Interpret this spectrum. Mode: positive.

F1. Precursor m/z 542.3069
m/z 72.081 intensité 28 C4H10N+; m/z 144.102 intensité 100 C7H14NO2+; m/z 154.123 intensité 5 C9H16NO+; m/z 172.097 intensité 45 C8H14NO3+; m/z 172.133 intensité 46 C9H18NO2+; m/z 200.128 intensité 5 C10H18NO3+; m/z 272.149 intensité 18 C13H22NO5+; m/z 293.816 intensité 1; m/z 343.223 intensité 42 C17H31N2O5+; m/z 371.217 intensité 9 C18H31N2O6+; m/z 415.249 intensité 1; m/z 443.238 intensité 4; m/z 514.314 intensité 1
Result: Ion C26H44N3O9+, likely [M+H]+ of C26H43N3O9; structure open. (p = 1.00). RT 412 s.
Ranked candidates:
  CC(O)C(=O)NC(C(=O)OC(C(=O)NC(C(=O)OC(C)C(=O)NC(C(=O)O)C(C)C)C(C)C)C(C)C)C(C)C as [M+H-H2O]+ (17%)
  CC1OC(=O)C(C(C)C)NC(=O)C(C)OC(=O)C(C(C)C)NC(=O)C(C(C)C)OC(=O)C(C(C)C)NC1=O as [M+H]+ (14%)
  not listed (69%)

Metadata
MS platform: Q Exactive
Preparation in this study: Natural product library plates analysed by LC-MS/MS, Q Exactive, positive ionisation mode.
Sample: method: Q Exactive, positive mode; material: natural product library plate
Study: NIH NPAC ACONN Natural Products - Q-Exactive - Positive
